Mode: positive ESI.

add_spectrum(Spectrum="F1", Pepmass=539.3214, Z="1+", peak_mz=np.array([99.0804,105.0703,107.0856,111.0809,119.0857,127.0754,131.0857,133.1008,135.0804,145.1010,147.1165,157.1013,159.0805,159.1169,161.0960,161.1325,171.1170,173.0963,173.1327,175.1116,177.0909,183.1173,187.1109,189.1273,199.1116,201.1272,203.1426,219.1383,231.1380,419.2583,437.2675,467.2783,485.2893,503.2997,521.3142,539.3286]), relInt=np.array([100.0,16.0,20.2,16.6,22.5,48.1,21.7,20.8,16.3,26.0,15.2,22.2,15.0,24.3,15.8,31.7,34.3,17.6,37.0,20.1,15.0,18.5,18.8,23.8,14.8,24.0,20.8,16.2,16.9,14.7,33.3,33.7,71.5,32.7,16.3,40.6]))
Best ion formula, uncertain: C29H47O9+. Retention 188 s.
Peak formulas, by exact mass: 99.0804 C6H11O+; 105.0703 C8H9+; 107.0856 C8H11+; 111.0809 C7H11O+; 119.0857 C9H11+; 127.0754 C7H11O2+; 135.0804 C9H11O+; 157.1013 C12H13+; 159.0805 C11H11O+; 161.0960 C11H13O+; 171.1170 C13H15+; 173.0963 C12H13O+; 175.1116 C12H15O+; 177.0909 C11H13O2+; 183.1173 C14H15+; 187.1109 C13H15O+; 189.1273 C13H17O+; 199.1116 C14H15O+; 201.1272 C14H17O+; 203.1426 C14H19O+; 219.1383 C14H19O2+; 231.1380 C15H19O2+; 419.2583 C28H35O3+; 437.2675 C28H37O4+; 467.2783 C29H39O5+ (H8O4 lost); 485.2893 C29H41O6+ (3 H2O lost); 503.2997 C29H43O7+ (2 H2O lost)

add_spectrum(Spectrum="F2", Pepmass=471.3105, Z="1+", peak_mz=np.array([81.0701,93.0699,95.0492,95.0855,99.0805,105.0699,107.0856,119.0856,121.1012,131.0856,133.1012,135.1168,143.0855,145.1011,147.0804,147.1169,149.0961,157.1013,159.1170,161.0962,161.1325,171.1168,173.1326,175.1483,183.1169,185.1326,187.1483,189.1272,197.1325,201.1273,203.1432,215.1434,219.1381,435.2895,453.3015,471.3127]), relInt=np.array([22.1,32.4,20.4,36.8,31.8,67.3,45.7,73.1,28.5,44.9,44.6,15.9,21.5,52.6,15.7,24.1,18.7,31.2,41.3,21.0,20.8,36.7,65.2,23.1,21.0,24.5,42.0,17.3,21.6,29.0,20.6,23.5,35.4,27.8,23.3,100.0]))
Level 3: related to the [M+H]+ ion of 11-Anhydro-16-oxoalisol A, CC(CC(O)C(O)C(C)(C)O)C1=C2C=CC3C4(C)CCC(=O)C(C)(C)C4CCC3(C)C2(C)CC1=O, with -CH4 (-16.0313 Da). 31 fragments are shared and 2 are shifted. That gives C29H42O5 ([M+H]+). The scaffold is a hypothesis. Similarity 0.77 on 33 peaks. Retention 189 s.
Peak formulas, by exact mass: 81.0701 C6H9+; 93.0699 C7H9+; 95.0855 C7H11+; 105.0699 C8H9+; 107.0856 C8H11+; 119.0856 C9H11+; 143.0855 C11H11+; 147.0804 C10H11O+; 149.0961 C10H13O+; 157.1013 C12H13+; 161.0962 C11H13O+; 171.1168 C13H15+; 183.1169 C14H15+; 185.1326 C14H17+; 187.1483 C14H19+; 189.1272 C13H17O+; 197.1325 C15H17+; 201.1273 C14H17O+; 203.1432 C14H19O+; 215.1434 C15H19O+; 471.3127 C29H43O5+ (precursor)

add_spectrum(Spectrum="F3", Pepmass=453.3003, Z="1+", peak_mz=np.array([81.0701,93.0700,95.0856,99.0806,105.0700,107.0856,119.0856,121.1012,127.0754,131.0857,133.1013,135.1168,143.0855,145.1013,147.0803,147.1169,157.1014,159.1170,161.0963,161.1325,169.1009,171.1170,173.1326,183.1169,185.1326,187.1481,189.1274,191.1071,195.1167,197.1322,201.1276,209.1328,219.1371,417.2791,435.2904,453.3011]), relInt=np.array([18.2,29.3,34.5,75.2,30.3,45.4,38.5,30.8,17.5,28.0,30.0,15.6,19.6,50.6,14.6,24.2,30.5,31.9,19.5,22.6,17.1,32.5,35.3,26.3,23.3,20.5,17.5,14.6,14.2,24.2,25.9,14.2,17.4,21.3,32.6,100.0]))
The ion is C29H41O4+. Retention 193 s.
Peak formulas, by exact mass: 81.0701 C6H9+; 93.0700 C7H9+; 95.0856 C7H11+; 99.0806 C6H11O+; 105.0700 C8H9+; 107.0856 C8H11+; 119.0856 C9H11+; 127.0754 C7H11O2+; 143.0855 C11H11+; 147.0803 C10H11O+; 157.1014 C12H13+; 161.0963 C11H13O+; 169.1009 C13H13+; 171.1170 C13H15+; 183.1169 C14H15+; 185.1326 C14H17+; 187.1481 C14H19+; 189.1274 C13H17O+; 191.1071 C12H15O2+; 195.1167 C15H15+; 197.1322 C15H17+; 201.1276 C14H17O+; 209.1328 C16H17+; 219.1371 C14H19O2+; 417.2791 C29H37O2+ (2 H2O lost); 435.2904 C29H39O3+ (H2O lost); 453.3011 C29H41O4+ (precursor)

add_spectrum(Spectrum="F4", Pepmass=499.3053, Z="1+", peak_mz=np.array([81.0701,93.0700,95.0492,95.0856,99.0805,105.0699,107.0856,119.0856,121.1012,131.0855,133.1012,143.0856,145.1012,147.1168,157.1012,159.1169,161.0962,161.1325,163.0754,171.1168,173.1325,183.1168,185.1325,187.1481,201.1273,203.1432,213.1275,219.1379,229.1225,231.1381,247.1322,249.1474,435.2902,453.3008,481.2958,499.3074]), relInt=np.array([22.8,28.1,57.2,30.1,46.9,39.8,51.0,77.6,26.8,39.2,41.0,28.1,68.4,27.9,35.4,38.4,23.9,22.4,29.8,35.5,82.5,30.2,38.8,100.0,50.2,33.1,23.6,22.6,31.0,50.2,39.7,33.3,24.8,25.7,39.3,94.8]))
The ion is C30H43O6+. Retention 197 s.
Peak formulas, by exact mass: 81.0701 C6H9+; 93.0700 C7H9+; 95.0492 C6H7O+; 95.0856 C7H11+; 99.0805 C6H11O+; 105.0699 C8H9+; 107.0856 C8H11+; 119.0856 C9H11+; 143.0856 C11H11+; 157.1012 C12H13+; 161.0962 C11H13O+; 163.0754 C10H11O2+; 171.1168 C13H15+; 183.1168 C14H15+; 185.1325 C14H17+; 187.1481 C14H19+; 201.1273 C14H17O+; 203.1432 C14H19O+; 213.1275 C15H17O+; 219.1379 C14H19O2+; 229.1225 C15H17O2+; 231.1381 C15H19O2+; 247.1322 C15H19O3+; 435.2902 C29H39O3+ (CH2O2 + H2O lost); 453.3008 C29H41O4+ (CH2O2 lost); 481.2958 C30H41O5+ (H2O lost); 499.3074 C30H43O6+ (precursor)

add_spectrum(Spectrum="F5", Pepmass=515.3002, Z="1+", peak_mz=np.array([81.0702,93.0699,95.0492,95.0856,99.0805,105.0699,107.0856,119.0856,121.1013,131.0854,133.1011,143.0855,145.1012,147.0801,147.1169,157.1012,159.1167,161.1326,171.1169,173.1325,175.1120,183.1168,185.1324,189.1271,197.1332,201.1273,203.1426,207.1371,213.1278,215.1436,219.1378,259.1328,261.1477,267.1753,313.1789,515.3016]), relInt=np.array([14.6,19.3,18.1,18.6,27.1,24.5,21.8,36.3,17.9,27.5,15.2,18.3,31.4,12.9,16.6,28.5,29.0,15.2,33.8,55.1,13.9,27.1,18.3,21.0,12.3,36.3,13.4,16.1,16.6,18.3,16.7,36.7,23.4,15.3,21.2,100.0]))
The ion is C30H43O7+. Retention 199 s.
Peak formulas, by exact mass: 81.0702 C6H9+; 93.0699 C7H9+; 95.0492 C6H7O+; 95.0856 C7H11+; 99.0805 C6H11O+; 105.0699 C8H9+; 107.0856 C8H11+; 119.0856 C9H11+; 143.0855 C11H11+; 147.0801 C10H11O+; 157.1012 C12H13+; 171.1169 C13H15+; 175.1120 C12H15O+; 183.1168 C14H15+; 185.1324 C14H17+; 189.1271 C13H17O+; 197.1332 C15H17+; 201.1273 C14H17O+; 203.1426 C14H19O+; 207.1371 C13H19O2+; 213.1278 C15H17O+; 215.1436 C15H19O+; 219.1378 C14H19O2+; 259.1328 C16H19O3+; 261.1477 C16H21O3+; 267.1753 C19H23O+; 515.3016 C30H43O7+ (precursor)

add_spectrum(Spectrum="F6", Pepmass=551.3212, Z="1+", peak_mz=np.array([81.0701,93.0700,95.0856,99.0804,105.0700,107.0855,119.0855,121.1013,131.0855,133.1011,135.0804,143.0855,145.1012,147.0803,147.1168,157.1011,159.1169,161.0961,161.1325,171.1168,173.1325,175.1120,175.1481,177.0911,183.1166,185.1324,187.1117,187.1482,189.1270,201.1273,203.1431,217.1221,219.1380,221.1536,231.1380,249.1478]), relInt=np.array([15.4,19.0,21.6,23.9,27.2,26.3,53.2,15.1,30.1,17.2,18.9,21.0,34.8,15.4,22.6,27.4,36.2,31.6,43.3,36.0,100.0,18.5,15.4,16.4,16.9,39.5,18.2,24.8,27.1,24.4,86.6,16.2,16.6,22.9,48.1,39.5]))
The ion is C30H47O9+. Retention 201 s.
Peak formulas, by exact mass: 81.0701 C6H9+; 93.0700 C7H9+; 95.0856 C7H11+; 99.0804 C6H11O+; 105.0700 C8H9+; 107.0855 C8H11+; 119.0855 C9H11+; 135.0804 C9H11O+; 143.0855 C11H11+; 147.0803 C10H11O+; 157.1011 C12H13+; 161.0961 C11H13O+; 171.1168 C13H15+; 175.1120 C12H15O+; 175.1481 C13H19+; 177.0911 C11H13O2+; 183.1166 C14H15+; 185.1324 C14H17+; 187.1117 C13H15O+; 187.1482 C14H19+; 189.1270 C13H17O+; 201.1273 C14H17O+; 203.1431 C14H19O+; 217.1221 C14H17O2+; 219.1380 C14H19O2+; 221.1536 C14H21O2+; 231.1380 C15H19O2+; 249.1478 C15H21O3+

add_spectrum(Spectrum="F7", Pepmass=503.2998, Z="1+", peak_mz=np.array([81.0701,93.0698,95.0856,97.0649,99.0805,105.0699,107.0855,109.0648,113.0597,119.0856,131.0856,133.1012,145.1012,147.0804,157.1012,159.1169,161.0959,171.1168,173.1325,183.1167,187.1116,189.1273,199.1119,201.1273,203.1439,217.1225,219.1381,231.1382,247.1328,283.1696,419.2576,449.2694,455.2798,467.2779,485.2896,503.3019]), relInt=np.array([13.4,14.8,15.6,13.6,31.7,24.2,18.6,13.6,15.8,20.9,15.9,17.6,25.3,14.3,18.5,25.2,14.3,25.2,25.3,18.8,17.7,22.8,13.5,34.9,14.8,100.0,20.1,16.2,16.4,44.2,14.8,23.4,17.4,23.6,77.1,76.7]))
The ion is C29H43O7+. Retention 204 s.
Peak formulas, by exact mass: 81.0701 C6H9+; 93.0698 C7H9+; 95.0856 C7H11+; 97.0649 C6H9O+; 99.0805 C6H11O+; 105.0699 C8H9+; 107.0855 C8H11+; 109.0648 C7H9O+; 113.0597 C6H9O2+; 119.0856 C9H11+; 147.0804 C10H11O+; 157.1012 C12H13+; 161.0959 C11H13O+; 171.1168 C13H15+; 183.1167 C14H15+; 187.1116 C13H15O+; 189.1273 C13H17O+; 199.1119 C14H15O+; 201.1273 C14H17O+; 203.1439 C14H19O+; 217.1225 C14H17O2+; 219.1381 C14H19O2+; 231.1382 C15H19O2+; 247.1328 C15H19O3+; 283.1696 C19H23O2+; 419.2576 C28H35O3+ (CH8O4 lost); 449.2694 C29H37O4+ (3 H2O lost); 455.2798 C28H39O5+ (CH4O2 lost); 467.2779 C29H39O5+ (2 H2O lost); 485.2896 C29H41O6+ (H2O lost); 503.3019 C29H43O7+ (precursor)

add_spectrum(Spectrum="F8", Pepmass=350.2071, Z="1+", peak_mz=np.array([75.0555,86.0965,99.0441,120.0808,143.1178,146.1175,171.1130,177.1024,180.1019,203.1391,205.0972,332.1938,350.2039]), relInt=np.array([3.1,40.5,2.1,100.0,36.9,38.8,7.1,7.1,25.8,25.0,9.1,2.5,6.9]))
Likely formula C18H27N3O4 ([M+H]+, ion C18H28N3O4+). Retention 206 s.
Peak formulas, by exact mass: 86.0965 C5H12N+; 120.0808 C8H10N+; 143.1178 C7H15N2O+; 146.1175 C7H16NO2+; 171.1130 C8H15N2O2+; 177.1024 C10H13N2O+; 180.1019 C10H14NO2+; 203.1391 C9H19N2O3+; 205.0972 C11H13N2O2+; 350.2039 C18H28N3O4+ (precursor)

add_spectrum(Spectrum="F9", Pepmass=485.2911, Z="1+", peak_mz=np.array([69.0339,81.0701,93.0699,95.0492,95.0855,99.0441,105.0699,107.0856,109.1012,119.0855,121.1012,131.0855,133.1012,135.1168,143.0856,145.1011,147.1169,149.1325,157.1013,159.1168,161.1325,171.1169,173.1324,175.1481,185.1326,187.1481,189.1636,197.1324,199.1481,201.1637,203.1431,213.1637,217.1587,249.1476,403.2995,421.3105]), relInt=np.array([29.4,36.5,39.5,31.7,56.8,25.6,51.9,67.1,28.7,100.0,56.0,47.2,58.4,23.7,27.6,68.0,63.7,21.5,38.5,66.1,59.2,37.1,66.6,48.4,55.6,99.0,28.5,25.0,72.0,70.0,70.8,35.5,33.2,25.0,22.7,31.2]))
The ion is C29H41O6+. Co-elutes with F7, which gives this ion as a fragment: possibly formed in the source. Retention 207 s.
Peak formulas, by exact mass: 69.0339 C4H5O+; 81.0701 C6H9+; 93.0699 C7H9+; 95.0492 C6H7O+; 95.0855 C7H11+; 99.0441 C5H7O2+; 105.0699 C8H9+; 107.0856 C8H11+; 109.1012 C8H13+; 119.0855 C9H11+; 143.0856 C11H11+; 149.1325 C11H17+; 157.1013 C12H13+; 171.1169 C13H15+; 175.1481 C13H19+; 185.1326 C14H17+; 187.1481 C14H19+; 189.1636 C14H21+; 197.1324 C15H17+; 199.1481 C15H19+; 201.1637 C15H21+; 203.1431 C14H19O+; 213.1637 C16H21+; 217.1587 C15H21O+

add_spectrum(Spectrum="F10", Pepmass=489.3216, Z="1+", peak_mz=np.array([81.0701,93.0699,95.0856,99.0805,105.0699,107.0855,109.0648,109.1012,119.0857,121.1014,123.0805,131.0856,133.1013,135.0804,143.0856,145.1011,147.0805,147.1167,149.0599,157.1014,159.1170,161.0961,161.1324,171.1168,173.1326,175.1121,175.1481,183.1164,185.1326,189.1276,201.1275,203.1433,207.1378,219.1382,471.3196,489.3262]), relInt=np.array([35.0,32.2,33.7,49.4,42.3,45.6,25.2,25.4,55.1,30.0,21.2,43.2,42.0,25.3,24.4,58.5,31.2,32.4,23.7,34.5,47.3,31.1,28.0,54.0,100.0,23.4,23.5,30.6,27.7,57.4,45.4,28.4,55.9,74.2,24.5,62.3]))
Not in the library, but it fragments like 11-Anhydro-16-oxoalisol A (CC(CC(O)C(O)C(C)(C)O)C1=C2C=CC3C4(C)CCC(=O)C(C)(C)C4CCC3(C)C2(C)CC1=O) offset by +1.9793 = +O -CH2. (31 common, 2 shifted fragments) That gives C29H44O6 ([M+H]+). The link is tentative. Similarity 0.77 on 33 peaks. Retention 207 s.
Peak formulas, by exact mass: 81.0701 C6H9+; 93.0699 C7H9+; 95.0856 C7H11+; 105.0699 C8H9+; 107.0855 C8H11+; 109.0648 C7H9O+; 109.1012 C8H13+; 119.0857 C9H11+; 123.0805 C8H11O+; 135.0804 C9H11O+; 143.0856 C11H11+; 147.0805 C10H11O+; 149.0599 C9H9O2+; 157.1014 C12H13+; 161.0961 C11H13O+; 171.1168 C13H15+; 175.1121 C12H15O+; 183.1164 C14H15+; 185.1326 C14H17+; 189.1276 C13H17O+; 201.1275 C14H17O+; 203.1433 C14H19O+; 207.1378 C13H19O2+; 489.3262 C29H45O6+ (precursor)

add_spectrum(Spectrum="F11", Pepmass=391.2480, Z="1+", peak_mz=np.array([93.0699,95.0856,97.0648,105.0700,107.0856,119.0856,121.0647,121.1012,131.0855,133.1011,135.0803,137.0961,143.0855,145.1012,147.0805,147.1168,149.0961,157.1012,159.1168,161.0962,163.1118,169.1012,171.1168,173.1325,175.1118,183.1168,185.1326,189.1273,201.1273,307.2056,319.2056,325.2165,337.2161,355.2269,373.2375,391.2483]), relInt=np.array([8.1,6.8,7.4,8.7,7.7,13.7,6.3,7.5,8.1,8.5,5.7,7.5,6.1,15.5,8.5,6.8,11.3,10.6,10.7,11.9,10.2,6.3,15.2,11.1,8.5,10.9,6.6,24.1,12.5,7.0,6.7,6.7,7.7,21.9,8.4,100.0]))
Likely formula C23H34O5 ([M+H]+, ion C23H35O5+). Retention 207 s.
Peak formulas, by exact mass: 93.0699 C7H9+; 95.0856 C7H11+; 97.0648 C6H9O+; 105.0700 C8H9+; 107.0856 C8H11+; 119.0856 C9H11+; 121.0647 C8H9O+; 135.0803 C9H11O+; 137.0961 C9H13O+; 143.0855 C11H11+; 147.0805 C10H11O+; 149.0961 C10H13O+; 157.1012 C12H13+; 161.0962 C11H13O+; 163.1118 C11H15O+; 169.1012 C13H13+; 171.1168 C13H15+; 175.1118 C12H15O+; 183.1168 C14H15+; 185.1326 C14H17+; 189.1273 C13H17O+; 201.1273 C14H17O+; 307.2056 C22H27O+ (CH8O4 lost); 319.2056 C23H27O+ (H8O4 lost); 325.2165 C22H29O2+ (CH6O3 lost); 337.2161 C23H29O2+ (3 H2O lost); 355.2269 C23H31O3+ (2 H2O lost); 373.2375 C23H33O4+ (H2O lost); 391.2483 C23H35O5+ (precursor)

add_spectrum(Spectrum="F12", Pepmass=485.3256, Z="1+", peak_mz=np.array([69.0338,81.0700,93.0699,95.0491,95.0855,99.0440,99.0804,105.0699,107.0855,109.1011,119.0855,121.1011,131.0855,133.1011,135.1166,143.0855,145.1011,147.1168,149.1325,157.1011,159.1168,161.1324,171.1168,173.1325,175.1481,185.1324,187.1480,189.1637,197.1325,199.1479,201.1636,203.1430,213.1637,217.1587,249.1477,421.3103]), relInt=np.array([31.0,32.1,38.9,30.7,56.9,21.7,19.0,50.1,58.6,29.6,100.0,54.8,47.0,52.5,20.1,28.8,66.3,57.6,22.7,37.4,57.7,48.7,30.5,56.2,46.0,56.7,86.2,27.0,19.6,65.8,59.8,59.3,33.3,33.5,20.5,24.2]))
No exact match. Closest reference: 3-O-Acetyl-16alpha-hydroxytrametenolic acid, CC(=O)OC1CCC2(C)C3=C(CCC2C1(C)C)C1(C)CC(O)C(C(CCC=C(C)C)C(=O)O)C1(C)CC3 ([M+H]+ 515.3731), shifted by -30.0470 (-C2H6). 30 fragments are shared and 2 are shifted. That gives C30H44O5 ([M+H]+). Treat the relationship as a lead only. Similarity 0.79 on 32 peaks. Retention 207 s.
Peak formulas, by exact mass: 81.0700 C6H9+; 93.0699 C7H9+; 95.0855 C7H11+; 105.0699 C8H9+; 107.0855 C8H11+; 109.1011 C8H13+; 119.0855 C9H11+; 143.0855 C11H11+; 149.1325 C11H17+; 157.1011 C12H13+; 171.1168 C13H15+; 175.1481 C13H19+; 185.1324 C14H17+; 187.1480 C14H19+; 189.1637 C14H21+; 197.1325 C15H17+; 199.1479 C15H19+; 201.1636 C15H21+; 213.1637 C16H21+

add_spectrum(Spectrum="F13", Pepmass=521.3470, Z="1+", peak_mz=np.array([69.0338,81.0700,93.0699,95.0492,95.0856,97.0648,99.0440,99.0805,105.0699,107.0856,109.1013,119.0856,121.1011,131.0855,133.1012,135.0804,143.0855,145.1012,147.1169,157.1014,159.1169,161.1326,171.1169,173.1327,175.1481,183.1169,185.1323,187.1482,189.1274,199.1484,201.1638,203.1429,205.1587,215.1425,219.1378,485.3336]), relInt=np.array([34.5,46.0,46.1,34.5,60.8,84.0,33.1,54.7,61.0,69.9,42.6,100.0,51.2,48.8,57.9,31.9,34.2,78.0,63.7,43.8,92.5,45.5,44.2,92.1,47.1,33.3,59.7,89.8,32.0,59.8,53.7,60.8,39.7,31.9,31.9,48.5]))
Likely formula C30H48O7 ([M+H]+, ion C30H49O7+). Retention 208 s.
Peak formulas, by exact mass: 69.0338 C4H5O+; 81.0700 C6H9+; 93.0699 C7H9+; 95.0492 C6H7O+; 95.0856 C7H11+; 97.0648 C6H9O+; 99.0440 C5H7O2+; 99.0805 C6H11O+; 105.0699 C8H9+; 107.0856 C8H11+; 109.1013 C8H13+; 119.0856 C9H11+; 135.0804 C9H11O+; 143.0855 C11H11+; 157.1014 C12H13+; 171.1169 C13H15+; 175.1481 C13H19+; 183.1169 C14H15+; 185.1323 C14H17+; 187.1482 C14H19+; 189.1274 C13H17O+; 199.1484 C15H19+; 201.1638 C15H21+; 203.1429 C14H19O+; 205.1587 C14H21O+; 215.1425 C15H19O+; 219.1378 C14H19O2+

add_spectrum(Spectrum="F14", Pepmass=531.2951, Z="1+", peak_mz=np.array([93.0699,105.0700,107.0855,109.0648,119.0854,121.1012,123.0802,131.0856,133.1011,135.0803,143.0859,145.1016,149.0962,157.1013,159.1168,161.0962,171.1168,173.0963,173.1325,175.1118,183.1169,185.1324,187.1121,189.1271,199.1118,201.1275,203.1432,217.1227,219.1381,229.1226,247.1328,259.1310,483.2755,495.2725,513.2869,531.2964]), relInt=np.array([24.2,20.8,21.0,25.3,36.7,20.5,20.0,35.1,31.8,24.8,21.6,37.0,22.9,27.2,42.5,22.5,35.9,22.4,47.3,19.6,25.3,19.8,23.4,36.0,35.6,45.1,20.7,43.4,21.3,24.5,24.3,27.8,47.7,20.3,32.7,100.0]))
The ion is C30H43O8+. Retention 209 s.
Peak formulas, by exact mass: 93.0699 C7H9+; 105.0700 C8H9+; 107.0855 C8H11+; 109.0648 C7H9O+; 119.0854 C9H11+; 123.0802 C8H11O+; 135.0803 C9H11O+; 143.0859 C11H11+; 149.0962 C10H13O+; 157.1013 C12H13+; 161.0962 C11H13O+; 171.1168 C13H15+; 173.0963 C12H13O+; 175.1118 C12H15O+; 183.1169 C14H15+; 185.1324 C14H17+; 187.1121 C13H15O+; 189.1271 C13H17O+; 199.1118 C14H15O+; 201.1275 C14H17O+; 203.1432 C14H19O+; 217.1227 C14H17O2+; 219.1381 C14H19O2+; 229.1226 C15H17O2+; 247.1328 C15H19O3+; 483.2755 C29H39O6+ (CH4O2 lost); 531.2964 C30H43O8+ (precursor)

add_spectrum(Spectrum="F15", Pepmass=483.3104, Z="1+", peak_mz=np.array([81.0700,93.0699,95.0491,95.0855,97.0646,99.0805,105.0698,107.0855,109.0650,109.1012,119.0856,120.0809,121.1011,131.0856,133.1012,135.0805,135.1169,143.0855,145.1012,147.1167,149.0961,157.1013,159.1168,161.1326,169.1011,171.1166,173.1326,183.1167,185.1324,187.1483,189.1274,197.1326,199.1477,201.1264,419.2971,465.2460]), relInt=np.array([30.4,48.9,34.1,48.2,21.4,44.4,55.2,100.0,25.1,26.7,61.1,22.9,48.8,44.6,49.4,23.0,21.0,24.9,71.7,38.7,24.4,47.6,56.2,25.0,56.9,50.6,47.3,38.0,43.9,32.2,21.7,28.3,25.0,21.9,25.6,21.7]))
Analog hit: Alisol F 24-acetate | CC(=O)OC(C1CC(C)C2=C3CC(O)C4C5(C)CCC(=O)C(C)(C)C5CCC4(C)C3(C)CC2O1)C(C)(C)O | [M+H-H2O]+ | delta -30.0470 | -C2H6. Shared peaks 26, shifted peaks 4. That gives C30H43O5+. The link is tentative. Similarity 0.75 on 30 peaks. Retention 210 s.
Peak formulas, by exact mass: 81.0700 C6H9+; 93.0699 C7H9+; 95.0491 C6H7O+; 95.0855 C7H11+; 105.0698 C8H9+; 107.0855 C8H11+; 109.1012 C8H13+; 119.0856 C9H11+; 135.0805 C9H11O+; 143.0855 C11H11+; 149.0961 C10H13O+; 157.1013 C12H13+; 169.1011 C13H13+; 171.1166 C13H15+; 183.1167 C14H15+; 185.1324 C14H17+; 187.1483 C14H19+; 197.1326 C15H17+; 199.1477 C15H19+

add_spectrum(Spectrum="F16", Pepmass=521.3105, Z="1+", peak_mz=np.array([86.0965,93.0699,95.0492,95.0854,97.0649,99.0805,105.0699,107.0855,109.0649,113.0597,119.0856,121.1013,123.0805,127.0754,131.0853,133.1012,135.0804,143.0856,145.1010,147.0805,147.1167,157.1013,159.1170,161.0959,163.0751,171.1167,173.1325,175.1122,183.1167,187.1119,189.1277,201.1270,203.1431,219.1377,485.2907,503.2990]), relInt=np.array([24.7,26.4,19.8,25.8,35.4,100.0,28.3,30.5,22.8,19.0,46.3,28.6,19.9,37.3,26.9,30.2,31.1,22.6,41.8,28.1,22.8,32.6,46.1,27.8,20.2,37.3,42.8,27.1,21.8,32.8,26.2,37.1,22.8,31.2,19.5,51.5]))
Formula only (level 4): ion C29H45O8+; adduct uncertain. Retention 210 s.
Peak formulas, by exact mass: 93.0699 C7H9+; 95.0492 C6H7O+; 95.0854 C7H11+; 97.0649 C6H9O+; 99.0805 C6H11O+; 105.0699 C8H9+; 107.0855 C8H11+; 109.0649 C7H9O+; 113.0597 C6H9O2+; 119.0856 C9H11+; 123.0805 C8H11O+; 127.0754 C7H11O2+; 135.0804 C9H11O+; 143.0856 C11H11+; 147.0805 C10H11O+; 157.1013 C12H13+; 161.0959 C11H13O+; 163.0751 C10H11O2+; 171.1167 C13H15+; 175.1122 C12H15O+; 183.1167 C14H15+; 187.1119 C13H15O+; 189.1277 C13H17O+; 201.1270 C14H17O+; 203.1431 C14H19O+; 219.1377 C14H19O2+; 485.2907 C29H41O6+ (2 H2O lost); 503.2990 C29H43O7+ (H2O lost)

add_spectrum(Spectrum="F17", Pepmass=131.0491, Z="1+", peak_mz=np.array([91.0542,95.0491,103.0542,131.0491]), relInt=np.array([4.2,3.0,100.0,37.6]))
The ion is C9H7O+. Retention 210 s.
Structure candidates for C9H8O2 [M+H-H2O]+, most likely first: Cinnamic acid, O=C(O)C=Cc1ccccc1, p=0.22; none of these, p=0.78
Peak formulas, by exact mass: 103.0542 C8H7+ (CO lost); 131.0491 C9H7O+ (precursor)

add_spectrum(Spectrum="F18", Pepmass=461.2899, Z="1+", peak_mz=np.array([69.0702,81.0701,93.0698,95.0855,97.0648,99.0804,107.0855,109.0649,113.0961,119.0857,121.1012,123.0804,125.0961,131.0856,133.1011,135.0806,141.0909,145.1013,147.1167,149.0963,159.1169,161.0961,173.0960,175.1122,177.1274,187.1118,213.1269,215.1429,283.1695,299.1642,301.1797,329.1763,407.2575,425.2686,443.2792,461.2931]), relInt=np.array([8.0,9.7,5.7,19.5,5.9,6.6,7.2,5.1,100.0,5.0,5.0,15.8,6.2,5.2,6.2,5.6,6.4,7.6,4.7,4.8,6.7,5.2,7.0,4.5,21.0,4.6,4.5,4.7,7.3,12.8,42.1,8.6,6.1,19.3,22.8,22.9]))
The ion is C27H41O6+. Retention 214 s.
Peak formulas, by exact mass: 69.0702 C5H9+; 81.0701 C6H9+; 93.0698 C7H9+; 95.0855 C7H11+; 97.0648 C6H9O+; 99.0804 C6H11O+; 107.0855 C8H11+; 109.0649 C7H9O+; 113.0961 C7H13O+; 119.0857 C9H11+; 123.0804 C8H11O+; 125.0961 C8H13O+; 135.0806 C9H11O+; 141.0909 C8H13O2+; 149.0963 C10H13O+; 161.0961 C11H13O+; 173.0960 C12H13O+; 175.1122 C12H15O+; 177.1274 C12H17O+; 187.1118 C13H15O+; 213.1269 C15H17O+; 215.1429 C15H19O+; 283.1695 C19H23O2+; 299.1642 C19H23O3+; 301.1797 C19H25O3+; 407.2575 C27H35O3+ (3 H2O lost); 425.2686 C27H37O4+ (2 H2O lost); 443.2792 C27H39O5+ (H2O lost); 461.2931 C27H41O6+ (precursor)

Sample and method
Source given for the study: environmental samples
MS platform: Q Exactive
Method: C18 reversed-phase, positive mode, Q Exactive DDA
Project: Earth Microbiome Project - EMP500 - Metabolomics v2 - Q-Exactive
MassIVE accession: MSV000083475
